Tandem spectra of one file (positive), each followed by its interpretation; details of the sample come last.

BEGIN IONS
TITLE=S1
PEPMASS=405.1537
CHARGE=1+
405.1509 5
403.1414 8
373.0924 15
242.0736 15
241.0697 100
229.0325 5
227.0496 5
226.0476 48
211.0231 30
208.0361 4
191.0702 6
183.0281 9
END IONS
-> Likely formula C21H24O8 ([M+H]+, ion C21H25O8+). Eluted at 5.7 min.
Ranked candidates for C21H24O8 [M+H]+: Citromitin, COc1ccc(C2CC(=O)c3c(OC)c(OC)c(OC)c(OC)c3O2)cc1OC (24%) | COc1c(C)cc(C2CC(=O)c3c(OC)c(OC)c(OC)c(OC)c3O2)cc1O (5%) | COc1ccc(C=CC(=O)c2c(O)c(OC)c(OC)c(OC)c2OC)cc1OC (5%) | something else (66%)
Peaks: 183.0281 = C8H7O5+ | 191.0702 = C11H11O3+ | 211.0231 = C9H7O6+ | 226.0476 = C10H10O6+• | 241.0697 = C11H13O6+ | 405.1509 = precursor

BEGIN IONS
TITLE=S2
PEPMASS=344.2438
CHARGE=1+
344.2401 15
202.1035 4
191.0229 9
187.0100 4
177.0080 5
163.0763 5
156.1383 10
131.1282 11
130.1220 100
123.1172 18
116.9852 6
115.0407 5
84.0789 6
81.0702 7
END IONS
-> Likely formula C18H33NO5 ([M+H]+, ion C18H34NO5+). Eluted at 3.8 min.
Peaks: 81.0702 = C6H9+ | 123.1172 = C9H15+ | 130.1220 = C7H16NO+ | 156.1383 = C9H18NO+ | 344.2401 = precursor

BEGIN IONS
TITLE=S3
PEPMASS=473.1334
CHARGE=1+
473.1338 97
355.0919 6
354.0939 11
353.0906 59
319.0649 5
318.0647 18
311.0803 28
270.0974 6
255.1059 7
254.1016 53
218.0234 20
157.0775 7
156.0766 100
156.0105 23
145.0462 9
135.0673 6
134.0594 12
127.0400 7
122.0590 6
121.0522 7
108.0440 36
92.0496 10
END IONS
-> Likely formula C18H24N4O9S ([M+H]+, ion C18H25N4O9S+). Likely class: Benzene and substituted derivatives. Eluted at 3.7 min.
Ranked candidates for C18H24N4O9S [M+H]+: COc1cc(NS(=O)(=O)c2ccc(NC3OC(CO)C(O)C(O)C3O)cc2)nc(OC)n1 (in silico) (18%) | something else (82%)
Peaks: 92.0496 = C6H6N+ | 108.0440 = C6H6NO+ | 122.0590 = C7H8NO+ | 134.0594 = C8H8NO+ | 156.0105 = C6H6NO2S+ | 156.0766 = C6H10N3O2+ | 254.1016 = C12H16NO5+ | 270.0974 = C12H16NO6+ | 311.0803 = C12H15N4O4S+ | 318.0647 = C12H16NO7S+ | 355.0919 = C10H19N4O8S+ | 473.1338 = precursor

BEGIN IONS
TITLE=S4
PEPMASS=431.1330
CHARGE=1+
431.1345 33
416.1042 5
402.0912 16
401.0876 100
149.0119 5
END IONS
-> Likely formula C22H22O9 ([M+H]+, ion C22H23O9+). Eluted at 5.6 min.
Ranked candidates for C22H22O9 [M+H]+: COc1ccc2c(c1OC)COc1c-2oc2c(OC)c(OC)c(OC)c(OC)c2c1=O (25%) | COc1cc2c(cc1OC)-c1oc3c(OC)c(OC)c(OC)c(OC)c3c(=O)c1OC2 (7%) | something else (68%)
Peaks: 401.0876 = C20H17O9+ (C2H6 lost) | 431.1345 = precursor

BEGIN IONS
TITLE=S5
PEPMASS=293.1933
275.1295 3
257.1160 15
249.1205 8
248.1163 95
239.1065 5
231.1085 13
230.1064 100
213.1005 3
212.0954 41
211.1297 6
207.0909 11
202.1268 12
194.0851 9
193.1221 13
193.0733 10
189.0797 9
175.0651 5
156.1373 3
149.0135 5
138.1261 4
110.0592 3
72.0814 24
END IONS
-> Not annotated. Eluted at 4.1 min.

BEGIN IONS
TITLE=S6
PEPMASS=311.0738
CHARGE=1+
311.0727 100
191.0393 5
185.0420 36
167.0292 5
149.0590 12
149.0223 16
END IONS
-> Likely formula C12H16O8 ([M+Na]+, ion C12H16NaO8+). Eluted at 0.7 min.
Ranked candidates for C12H16O8 [M+Na]+: Cc1occc(=O)c1OC1OC(CO)C(O)C(O)C1O (35%) | CC(=O)c1cc(OC2OC(CO)C(O)C(O)C2O)co1 (11%) | Glucosylisomaltol, CC(=O)c1occc1OC1OC(CO)C(O)C(O)C1O (9%) | Cc1c(OC2OC(CO)C(O)C(O)C2O)ccoc1=O (in silico) (3%) | something else (42%)
Peaks: 149.0223 = C8H5O3+ | 149.0590 = C9H9O2+ | 185.0420 = C6H10NaO5+ | 311.0727 = precursor

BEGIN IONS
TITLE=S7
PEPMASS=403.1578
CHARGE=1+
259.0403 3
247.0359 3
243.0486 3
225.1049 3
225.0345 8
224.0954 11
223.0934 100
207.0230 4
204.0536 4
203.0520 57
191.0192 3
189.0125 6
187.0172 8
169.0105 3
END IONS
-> The ion is C16H28NaO10+. Eluted at 1.1 min.
Peaks: 203.0520 = C6H12NaO6+ | 223.0934 = C10H16NaO4+

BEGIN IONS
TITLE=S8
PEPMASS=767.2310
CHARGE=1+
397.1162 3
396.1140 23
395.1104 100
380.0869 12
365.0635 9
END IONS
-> The ion is C40H40NaO14+. Likely class: Flavonoids. Eluted at 6.1 min.

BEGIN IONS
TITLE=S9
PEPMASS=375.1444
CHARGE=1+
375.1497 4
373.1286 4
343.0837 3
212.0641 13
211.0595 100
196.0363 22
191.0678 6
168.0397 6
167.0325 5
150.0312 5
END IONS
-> Likely formula C20H22O7 ([M+H]+, ion C20H23O7+). Eluted at 5.6 min.
Peaks: 196.0363 = C9H8O5+• | 211.0595 = C10H11O5+

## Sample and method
Source given for the study: food metagenome
Acquired on: maXis
Run details: material: beverage; setting: liquid; food category: beverage_alcoholic; method: C18 reverse phase UHPLC, ESI positive, Bruker maXis impact HD; extract: ethanol-water (9:1)
Study: GFOP - Food - Beverage - Data set 1
